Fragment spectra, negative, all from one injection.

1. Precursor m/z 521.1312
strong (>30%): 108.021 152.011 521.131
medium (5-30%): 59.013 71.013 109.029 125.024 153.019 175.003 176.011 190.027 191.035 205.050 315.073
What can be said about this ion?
The ion is C24H25O13-. (p = 1.00). CE 27.5.
Assigned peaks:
109.029 C6H5O2-
125.024 C6H5O3-
152.011 C7H4O4-•
153.019 C7H5O4-
190.027 C10H6O4-•
191.035 C10H7O4-
205.050 C11H9O4-
315.073 C13H15O9-
521.131 C24H25O13- precursor

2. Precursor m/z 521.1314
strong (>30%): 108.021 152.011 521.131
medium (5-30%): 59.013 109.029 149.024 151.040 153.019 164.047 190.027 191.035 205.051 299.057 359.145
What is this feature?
C24H25O13-; most likely C24H26O13 as [M-H]-. No structure assigned. Class: Organooxygen compounds. (p = 0.97). CE 27.5.
Assigned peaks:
109.029 C6H5O2-
149.024 C8H5O3-
151.040 C8H7O3-
152.011 C7H4O4-•
153.019 C7H5O4-
164.047 C9H8O3-•
190.027 C10H6O4-•
191.035 C10H7O4-
205.051 C11H9O4-
299.057 C16H11O6-
521.131 C24H25O13- precursor

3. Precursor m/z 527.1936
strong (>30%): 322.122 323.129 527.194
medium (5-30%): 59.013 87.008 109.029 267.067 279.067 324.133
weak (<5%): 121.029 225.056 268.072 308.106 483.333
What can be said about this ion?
C28H31O10-; most likely C28H32O10 as [M-H]-. No structure assigned. Class: Isoflavonoids. (p = 0.96). CE 27.5.
Assigned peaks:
121.029 C7H5O2-
267.067 C16H11O4-
279.067 C17H11O4-
322.122 C20H18O4-•
323.129 C20H19O4-
527.194 C28H31O10- precursor

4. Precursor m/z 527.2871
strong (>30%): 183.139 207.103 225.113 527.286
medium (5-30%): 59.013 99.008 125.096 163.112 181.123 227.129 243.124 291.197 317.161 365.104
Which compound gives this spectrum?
C27H43O10-; most likely C27H44O10 as [M-H]-. No structure assigned. (p = 0.97). CE 27.5.
Assigned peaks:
125.096 C8H13O-
163.112 C11H15O-
181.123 C11H17O2-
183.139 C11H19O2-
207.103 C12H15O3-
225.113 C12H17O4-
227.129 C12H19O4-
243.124 C12H19O5-
291.197 C18H27O3-
317.161 C15H25O7-
527.286 C27H43O10- precursor

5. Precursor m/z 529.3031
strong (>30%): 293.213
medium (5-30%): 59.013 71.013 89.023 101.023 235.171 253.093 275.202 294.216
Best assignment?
The ion is C27H45O10-. (p = 0.98). CE 27.5.
Assigned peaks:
235.171 C15H23O2-
253.093 C9H17O8-
275.202 C18H27O2-
293.213 C18H29O3-

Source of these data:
Species named by the depositors: Ormosia hosiei
Mass spectrometer: Q Exactive
Dataset: Reference metabolome of Ormosia hosiei, several tissues, redundant spectra removed
